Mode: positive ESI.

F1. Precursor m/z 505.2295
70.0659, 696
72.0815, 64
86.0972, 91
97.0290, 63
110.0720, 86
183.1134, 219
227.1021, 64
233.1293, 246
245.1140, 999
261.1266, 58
Likely formula C24H32N4O8 ([M+H]+, ion C24H33N4O8+). Likely class: Polypeptides. Elutes at 6.5 min.
Peak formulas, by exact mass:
  70.0659: C4H8N+
  72.0815: C4H10N+
  86.0972: C5H12N+
  97.0290: C5H5O2+
  110.0720: C5H8N3+
  183.1134: C9H15N2O2+
  233.1293: C13H17N2O2+
  245.1140: C10H17N2O5+
Candidates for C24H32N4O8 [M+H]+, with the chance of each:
  O=C(O)CCC(NC(=O)C1CCCN1C(=O)C(Cc1ccc(O)cc1)NC(=O)C1CCCN1)C(=O)O (in silico), p=0.16
  none of these, p=0.84

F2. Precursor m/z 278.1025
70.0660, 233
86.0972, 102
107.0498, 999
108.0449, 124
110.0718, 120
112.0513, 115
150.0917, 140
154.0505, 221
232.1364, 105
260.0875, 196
Best ion formula, uncertain: C14H16NO5+. Elutes at 6.5 min.
Peak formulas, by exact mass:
  70.0660: C4H8N+
  107.0498: C7H7O+
  108.0449: C6H6NO+
  150.0917: C9H12NO+
  154.0505: C7H8NO3+

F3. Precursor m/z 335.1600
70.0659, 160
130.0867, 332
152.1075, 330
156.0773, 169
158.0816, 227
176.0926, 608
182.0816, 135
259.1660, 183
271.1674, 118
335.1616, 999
Formula C17H22N2O5 ([M+H]+), rings plus double bonds: 8. No structure assigned. Elutes at 6.5 min.
Peak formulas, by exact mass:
  70.0659: C4H8N+
  130.0867: C6H12NO2+
  152.1075: C9H14NO+
  158.0816: C7H12NO3+
  176.0926: C7H14NO4+
  182.0816: C9H12NO3+
  335.1616: C17H23N2O5+ precursor

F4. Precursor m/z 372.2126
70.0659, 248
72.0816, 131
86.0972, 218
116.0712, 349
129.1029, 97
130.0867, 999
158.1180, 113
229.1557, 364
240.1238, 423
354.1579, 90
Likely formula C17H29N3O6 ([M+H]+, ion C17H30N3O6+). Elutes at 6.5 min.
Peak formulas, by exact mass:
  70.0659: C4H8N+
  72.0816: C4H10N+
  86.0972: C5H12N+
  116.0712: C5H10NO2+
  129.1029: C6H13N2O+
  130.0867: C6H12NO2+
  158.1180: C8H16NO2+
  229.1557: C11H21N2O3+
  240.1238: C12H18NO4+

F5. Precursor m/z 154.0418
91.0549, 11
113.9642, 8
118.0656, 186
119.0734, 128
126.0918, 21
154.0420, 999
The ion is C8H9ClN+. Elutes at 6.5 min.
Peak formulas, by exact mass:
  91.0549: C7H7+
  118.0656: C8H8N+
  119.0734: C8H9N+•
  154.0420: C8H9ClN+ precursor
Candidates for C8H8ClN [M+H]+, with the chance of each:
  5-chloro-2,3-dihydro-1H-indole, Clc1ccc2c(c1)CCN2, p=0.12
  4-chloro-2,3-dihydro-1H-indole, Clc1cccc2c1CCN2, p=0.08
  7-chloro-2,3-dihydro-1H-indole, Clc1cccc2c1NCC2, p=0.07
  6-chloro-2,3-dihydro-1H-indole, Clc1ccc2c(c1)NCC2, p=0.03
  none of these, p=0.70

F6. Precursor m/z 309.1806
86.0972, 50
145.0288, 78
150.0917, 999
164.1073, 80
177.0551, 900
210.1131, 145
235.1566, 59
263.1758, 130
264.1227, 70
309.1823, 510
The ion is C16H25N2O4+. Elutes at 6.5 min.
Peak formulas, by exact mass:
  86.0972: C5H12N+
  145.0288: C9H5O2+
  150.0917: C9H12NO+
  164.1073: C10H14NO+
  177.0551: C10H9O3+
  210.1131: C11H16NO3+
  263.1758: C15H23N2O2+
  309.1823: C16H25N2O4+ precursor

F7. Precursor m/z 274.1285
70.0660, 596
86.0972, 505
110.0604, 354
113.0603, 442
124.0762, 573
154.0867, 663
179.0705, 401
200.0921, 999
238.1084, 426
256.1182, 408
The ion is C12H20NO6+. Elutes at 6.5 min.
Peak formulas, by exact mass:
  70.0660: C4H8N+
  86.0972: C5H12N+
  110.0604: C6H8NO+
  113.0603: C6H9O2+
  124.0762: C7H10NO+
  154.0867: C8H12NO2+
  179.0705: C10H11O3+
  200.0921: C9H14NO4+
  238.1084: C12H16NO4+
  256.1182: C12H18NO5+

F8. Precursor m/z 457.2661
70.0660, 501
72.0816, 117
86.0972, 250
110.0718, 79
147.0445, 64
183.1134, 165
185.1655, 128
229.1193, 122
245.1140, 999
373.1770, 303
Likely formula C21H36N4O7 ([M+H]+, ion C21H37N4O7+). Elutes at 6.5 min.
Peak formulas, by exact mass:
  70.0660: C4H8N+
  72.0816: C4H10N+
  86.0972: C5H12N+
  110.0718: C5H8N3+
  147.0445: C9H7O2+
  183.1134: C9H15N2O2+
  185.1655: C10H21N2O+
  229.1193: C10H17N2O4+
  245.1140: C10H17N2O5+

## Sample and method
Source given for the study: cereal vinegar sediment (food)
Instrument: Q Exactive HF-X
Method: positive mode, HSS T3, Q Exactive HF-X
Material: cereal vinegar sediment
Extract: 80% methanol
Title: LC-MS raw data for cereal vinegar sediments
